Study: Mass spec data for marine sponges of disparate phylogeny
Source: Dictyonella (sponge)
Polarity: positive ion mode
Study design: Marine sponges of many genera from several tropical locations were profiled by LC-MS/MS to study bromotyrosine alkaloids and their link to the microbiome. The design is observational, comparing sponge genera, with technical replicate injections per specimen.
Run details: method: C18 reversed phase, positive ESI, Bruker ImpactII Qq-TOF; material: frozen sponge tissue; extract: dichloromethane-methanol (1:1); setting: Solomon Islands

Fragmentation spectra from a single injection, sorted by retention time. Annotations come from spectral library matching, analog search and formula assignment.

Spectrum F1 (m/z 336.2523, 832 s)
95.0851, 25 = C7H11+ / 114.0549, 32 = C5H8NO2+ / 126.0546, 100 = C6H8NO2+ / 128.0699, 24 = C6H10NO2+ / 140.0696, 46 = C7H10NO2+ (C13H24O lost) / 152.0700, 44 = C8H10NO2+ (C12H24O lost) / 154.0495, 42 = C7H8NO3+ (C13H26 lost) / 166.0852, 25 = C9H12NO2+ (C11H22O lost) / 336.2527, 89 = precursor
Which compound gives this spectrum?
Likely formula C20H33NO3 ([M+H]+, ion C20H34NO3+).

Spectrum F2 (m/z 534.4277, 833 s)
86.0964, 19 = C5H12N+ / 104.1067, 100 = C5H14NO+ / 105.1100, 6 / 124.9995, 29 = C2H6O4P+ / 166.0621, 4 = C5H13NO3P+ / 184.0730, 71 / 534.4279, 82 = precursor
What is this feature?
Composition C29H61NO5P+; not identified further.

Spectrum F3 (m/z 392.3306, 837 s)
69.0698, 5 = C5H9+ / 107.0846, 4 = C8H11+ / 172.1118, 16 = C12H14N+ / 173.1159, 4 / 249.1619, 4 = C19H21+ (C9H21N lost) / 375.3045, 12 = C28H39+ (NH3 lost) / 392.3301, 100 = precursor
Identity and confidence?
Level 4: C28H42N+.

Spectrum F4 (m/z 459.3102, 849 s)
69.0696, 5 = C5H9+ / 83.0851, 5 = C6H11+ / 93.0695, 7 = C7H9+ / 95.0854, 6 = C7H11+ / 98.0965, 4 / 107.0849, 8 = C8H11+ / 121.1008, 6 = C9H13+ / 147.1162, 5 = C11H15+ / 149.1319, 19 = C11H17+ / 174.1474, 7 / 191.1062, 7 = C12H15O2+ / 219.2099, 6 = C16H27+ / 245.1530, 4 = C16H21O2+ / 315.2316, 100 = C21H31O2+ (C7H12O3 lost) / 316.2349, 25 / 333.2423, 22 = C21H33O3+ (C7H10O2 lost) / 334.2471, 6
What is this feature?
Likely formula C28H42O5 ([M+H]+, ion C28H43O5+).
Possible structures for C28H42O5 [M+H]+ (probability): Chaxine B, CC(C)C(C)C=CC(C)C1CCC2C(=CC(=O)OC3(C)CCC(O)CC3=O)C(=O)CCC21C: 0.41; CC(C)C(C)C=CC(C)C1CCC2C(=CC(=O)OC3CCC(C)(O)C(=O)C3)C(=O)CCC21C: 0.16; not listed: 0.43

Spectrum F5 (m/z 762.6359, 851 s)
86.0956, 4 = C5H12N+ / 104.1068, 6 = C5H14NO+ / 168.0775, 14 = C5H15NO3P+ / 184.0725, 100 / 185.0755, 5 / 481.2924, 5 / 760.6209, 8 / 762.6357, 20 = precursor
Best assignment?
[M+H]+ of PC O-35:0, C43H88NO7P (rule-based lipid annotation).

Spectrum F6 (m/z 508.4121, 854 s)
86.0958, 20 = C5H12N+ / 104.1065, 100 = C5H14NO+ / 105.1086, 5 / 124.9991, 29 = C2H6O4P+ / 184.0723, 67 / 508.4114, 66 = precursor
Identity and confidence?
Composition C27H59NO5P+; not identified further.

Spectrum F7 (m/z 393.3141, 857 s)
69.0697, 11 = C5H9+ / 83.0850, 7 = C6H11+ / 125.1315, 11 = C9H17+ / 157.0998, 13 = C12H13+ / 175.1108, 5 = C12H15O+ / 183.1153, 5 = C14H15+ / 195.1174, 9 / 197.1309, 5 = C15H17+ (C13H24O lost) / 208.1225, 5 / 209.1310, 7 = C16H17+ (C12H24O lost) / 211.1473, 5 = C16H19+ (C12H22O lost) / 221.1318, 5 = C17H17+ (C11H24O lost) / 223.1470, 8 = C17H19+ (C11H22O lost) / 235.1469, 8 = C18H19+ (C10H22O lost) / 249.1622, 20 = C19H21+ (C9H20O lost) / 250.1695, 12 = C19H22+• / 251.1774, 15 = C19H23+ (C9H18O lost) / 267.1732, 9 = C19H23O+ (C9H18 lost) / 375.3038, 100 = C28H39+ (H2O lost) / 376.3077, 25 / 393.3140, 22 = precursor
Identity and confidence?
Composition C28H41O+; not identified further.

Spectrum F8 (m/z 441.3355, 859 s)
81.0691, 12 = C6H9+ / 83.0850, 80 = C6H11+ / 97.1010, 13 = C7H13+ / 107.0853, 14 = C8H11+ / 109.1005, 9 = C8H13+ / 121.1004, 9 = C9H13+ / 131.0840, 10 / 133.0999, 11 = C10H13+ / 135.1161, 14 = C10H15+ / 139.1472, 18 = C10H19+ / 145.1002, 17 = C11H13+ / 147.1160, 9 = C11H15+ / 267.1723, 18 = C19H23O+ (C10H22O2 lost) / 283.1678, 15 = C19H23O2+ (C10H22O lost) / 285.1833, 37 = C19H25O2+ (C10H20O lost) / 377.2833, 9 = C27H37O+ (C2H8O2 lost) / 395.3307, 13 = C28H43O+ (CH2O2 lost) / 405.3141, 32 = C29H41O+ (2 H2O lost) / 406.3167, 11 / 423.3246, 100 = C29H43O2+ (H2O lost) / 424.3277, 32 / 441.3350, 87 = precursor
Best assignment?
Composition C29H45O3+; not identified further. Likely class: Steroids and steroid derivatives.

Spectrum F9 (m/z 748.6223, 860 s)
168.0776, 14 = C5H15NO3P+ / 184.0723, 100 / 185.0753, 6 / 748.6198, 21 = precursor
What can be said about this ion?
Level 3: PC O-34:0 | C42H86NO7P | [M+H]+.

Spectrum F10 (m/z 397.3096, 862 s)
69.0692, 5 = C5H9+ / 145.1005, 6 = C11H13+ / 147.0798, 5 = C10H11O+ / 158.0720, 4 / 173.0951, 96 = C12H13O+ / 174.0987, 12 / 175.1111, 14 = C12H15O+ / 191.1057, 75 = C12H15O2+ / 192.1090, 9 / 213.1262, 4 = C15H17O+ (C12H24O lost) / 215.1416, 6 = C15H19O+ (C12H22O lost) / 379.2987, 17 = C27H39O+ (H2O lost) / 380.3010, 5 / 397.3091, 100 = precursor
Best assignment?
Likely formula C27H40O2 ([M+H]+, ion C27H41O2+).
Possible structures for C27H40O2 [M+H]+ (probability): CC(C)=CCCC(C)C1CCC2C3=C(CCC21C)C1(C)CCC(O)CC1=CC3=O (in silico): 0.13; not listed: 0.87

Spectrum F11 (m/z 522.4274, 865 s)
86.0958, 19 = C5H12N+ / 104.1064, 100 = C5H14NO+ / 105.1094, 6 / 124.9991, 31 = C2H6O4P+ / 166.0615, 4 = C5H13NO3P+ / 184.0723, 70 / 185.0755, 5 / 522.4268, 92 = precursor
What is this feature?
Composition C28H61NO5P+; not identified further.

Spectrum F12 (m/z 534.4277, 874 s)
86.0959, 19 = C5H12N+ / 104.1065, 100 = C5H14NO+ / 105.1097, 6 / 124.9990, 30 = C2H6O4P+ / 184.0724, 73 / 185.0758, 5 / 515.2429, 9 / 534.4265, 85 = precursor
Identity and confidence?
Composition C29H61NO5P+; not identified further.

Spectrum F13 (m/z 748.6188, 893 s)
168.0775, 13 = C5H15NO3P+ / 184.0723, 100 / 185.0761, 6 / 748.6209, 20 = precursor
Which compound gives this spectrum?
ether phosphatidylcholine; PC O-34:0; C42H86NO7P; [M+H]+.

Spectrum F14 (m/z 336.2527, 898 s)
95.0851, 32 = C7H11+ / 109.1013, 23 = C8H13+ / 126.0544, 61 = C6H8NO2+ / 128.0699, 26 = C6H10NO2+ / 140.0329, 14 = C6H6NO3+ (C14H28 lost) / 140.0696, 25 = C7H10NO2+ (C13H24O lost) / 152.0704, 25 = C8H10NO2+ (C12H24O lost) / 154.0482, 38 / 172.0603, 13 / 317.2813, 30 / 318.2432, 13 = C20H32NO2+ (H2O lost) / 334.3091, 20 / 336.2514, 100 = precursor
Identity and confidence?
Composition C20H34NO3+; not identified further.

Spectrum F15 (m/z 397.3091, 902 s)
69.0698, 5 = C5H9+ / 95.0851, 7 = C7H11+ / 111.1158, 8 = C8H15+ / 145.1003, 8 = C11H13+ / 147.0801, 7 = C10H11O+ / 173.0950, 100 = C12H13O+ / 174.0989, 7 / 175.1105, 17 = C12H15O+ / 187.1101, 5 = C13H15O+ / 191.1057, 91 = C12H15O2+ / 192.1090, 8 / 213.1259, 7 = C15H17O+ (C12H24O lost) / 241.1574, 6 = C17H21O+ (C10H20O lost) / 269.1891, 6 = C19H25O+ (C8H16O lost) / 379.2976, 6 = C27H39O+ (H2O lost) / 381.3138, 32 / 382.3179, 5 / 397.3090, 44 = precursor
Best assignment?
Likely formula C27H40O2 ([M+H]+, ion C27H41O2+). Likely class: Steroids and steroid derivatives.
Possible structures for C27H40O2 [M+H]+ (probability): CC(C)=CCCC(C)C1CCC2C3=C(CCC21C)C1(C)CCC(O)CC1=CC3=O (in silico): 0.13; not listed: 0.87

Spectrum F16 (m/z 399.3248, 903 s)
81.0698, 4 = C6H9+ / 95.0849, 5 = C7H11+ / 145.1005, 5 = C11H13+ / 147.0792, 5 = C10H11O+ / 158.0725, 3 / 173.0951, 82 = C12H13O+ / 174.0986, 9 / 175.1104, 16 = C12H15O+ / 187.1098, 4 / 191.1060, 70 = C12H15O2+ / 192.1088, 8 / 213.1266, 5 = C15H17O+ (C12H26O lost) / 241.1573, 3 = C17H21O+ (C10H22O lost) / 381.3142, 23 = C27H41O+ (H2O lost) / 382.3185, 8 / 397.3092, 17 / 399.3248, 100 = precursor
Best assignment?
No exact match. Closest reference: Ergosterol peroxide, CC(C)C(C)C=CC(C)C1CCC2C1(C)CCC1C23C=CC2(CC(O)CCC12C)OO3 ([M+H-H2O]+ 411.3258), shifted by -12.0000 (-C). 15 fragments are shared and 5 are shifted. Ion formula C27H43O2+. The formula is firmer than the structure.

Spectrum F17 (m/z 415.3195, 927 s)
69.0696, 9 = C5H9+ / 81.0693, 10 = C6H9+ / 93.0695, 9 = C7H9+ / 95.0855, 14 = C7H11+ / 107.0849, 18 = C8H11+ / 111.1156, 8 = C8H15+ / 119.0842, 8 = C9H11+ / 121.1003, 7 = C9H13+ / 133.1006, 8 = C10H13+ / 145.1003, 7 = C11H13+ / 159.1163, 7 = C12H15+ / 161.0956, 7 = C11H13O+ / 173.0945, 9 = C12H13O+ / 175.1098, 7 / 191.1057, 14 = C12H15O2+ / 269.1893, 7 = C19H25O+ (C8H18O2 lost) / 287.1986, 6 = C19H27O2+ (C8H16O lost) / 379.2991, 15 = C27H39O+ (2 H2O lost) / 397.3090, 28 = C27H41O2+ (H2O lost) / 398.3136, 8 / 413.3049, 11 / 415.3197, 100 = precursor
What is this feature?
Composition C27H43O3+; not identified further.

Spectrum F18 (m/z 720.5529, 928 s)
95.0849, 5 = C7H11+ / 168.0773, 4 = C5H15NO3P+ / 184.0725, 100 / 185.0763, 6 / 579.5342, 22 = C37H71O4+ (C2H8NO4P lost) / 580.5381, 7 / 720.5536, 24 = precursor
Which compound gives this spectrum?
Composition C39H79NO8P+; not identified further. Likely class: Glycerophospholipids.

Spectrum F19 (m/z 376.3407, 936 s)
71.0850, 8 = C5H11+ / 81.0697, 5 = C6H9+ / 83.0850, 5 = C6H11+ / 85.1009, 10 = C6H13+ / 95.0852, 17 = C7H11+ / 97.1006, 8 = C7H13+ / 109.1008, 10 = C8H13+ / 123.1153, 6 / 249.2563, 6 = C18H33+ (C3H13NO4 lost) / 267.2678, 78 / 268.2706, 14 / 285.2791, 5 = C18H37O2+ (C3H9NO2 lost) / 341.3051, 100 = C21H41O3+ (H2O + NH3 lost) / 342.3073, 25 / 359.3148, 27 / 360.3177, 7
Best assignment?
Tentative: MG 18:0 (C21H42O4, [M+NH4]+).

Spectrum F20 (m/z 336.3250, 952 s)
69.0700, 12 = C5H9+ / 81.0696, 30 = C6H9+ / 83.0854, 23 = C6H11+ / 93.0698, 10 = C7H9+ / 95.0851, 43 = C7H11+ / 97.1005, 20 = C7H13+ / 100.0753, 10 = C5H10NO+ / 107.0853, 10 = C8H11+ / 109.1004, 31 = C8H13+ / 111.0797, 10 = C7H11O+ / 119.0851, 8 = C9H11+ / 121.1003, 13 = C9H13+ / 123.1161, 13 = C9H15+ / 126.0545, 16 / 128.1061, 9 = C7H14NO+ / 133.1007, 11 = C10H13+ / 135.1165, 10 = C10H15+ / 140.0699, 10 / 301.2885, 22 = C22H37+ (H2O + NH3 lost) / 319.2986, 100 = C22H39O+ (NH3 lost) / 320.3023, 16 / 336.3256, 87 = precursor
What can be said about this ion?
Likely formula C22H41NO ([M+H]+, ion C22H42NO+).

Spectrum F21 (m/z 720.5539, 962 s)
95.0851, 8 = C7H11+ / 109.1005, 4 = C8H13+ / 115.0866, 6 / 123.1154, 5 / 168.0770, 6 = C5H15NO3P+ / 184.0721, 100 / 185.0765, 5 / 579.5344, 29 = C37H71O4+ (C2H8NO4P lost) / 580.5372, 10 / 720.5532, 29 = precursor
What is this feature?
Composition C39H79NO8P+; not identified further.

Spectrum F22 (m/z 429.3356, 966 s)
69.0700, 8 = C5H9+ / 81.0694, 10 = C6H9+ / 83.0853, 6 = C6H11+ / 93.0695, 7 = C7H9+ / 95.0850, 9 = C7H11+ / 107.0855, 15 = C8H11+ / 109.1005, 7 = C8H13+ / 119.0848, 6 = C9H11+ / 133.1002, 7 = C10H13+ / 135.1171, 7 = C10H15+ / 145.1002, 8 = C11H13+ / 147.1166, 7 = C11H15+ / 161.0962, 6 = C11H13O+ / 173.0962, 8 = C12H13O+ / 175.1111, 8 = C12H15O+ / 191.1052, 9 = C12H15O2+ / 287.2011, 6 / 393.3156, 11 = C28H41O+ (2 H2O lost) / 411.3256, 26 = C28H43O2+ (H2O lost) / 412.3303, 7 / 427.3203, 10 / 429.3364, 100 = precursor
Identity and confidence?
Formula C28H44O3, ion [M+H]+. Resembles Ergosterol peroxide (CC(C)C(C)C=CC(C)C1CCC2C1(C)CCC1C23C=CC2(CC(O)CCC12C)OO3) but not peak for peak; possibly an isomer.

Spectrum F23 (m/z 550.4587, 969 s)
86.0962, 18 = C5H12N+ / 104.1065, 96 = C5H14NO+ / 105.1098, 6 / 124.9991, 29 = C2H6O4P+ / 166.0617, 4 = C5H13NO3P+ / 184.0724, 73 / 185.0759, 4 / 550.4589, 100 = precursor
Identity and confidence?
Tentative composition C30H65NO5P+.

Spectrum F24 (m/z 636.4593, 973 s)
86.0961, 4 = C5H12N+ / 124.9990, 6 = C2H6O4P+ / 184.0723, 100 / 185.0758, 6 / 636.4593, 39 = precursor
Which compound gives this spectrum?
Fragments are those of a phosphatidylcholine. Mass fits PC 25:0, C33H66NO8P, as [M+H]+.

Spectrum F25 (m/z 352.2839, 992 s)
114.0548, 5 = C5H8NO2+ / 126.0553, 13 = C6H8NO2+ / 128.0705, 5 = C6H10NO2+ / 140.0704, 13 = C7H10NO2+ / 152.0714, 8 / 166.0859, 5 = C9H12NO2+ (C12H26O lost) / 350.2694, 5 / 352.2844, 100 = precursor
Identity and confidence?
Likely formula C21H37NO3 ([M+H]+, ion C21H38NO3+).
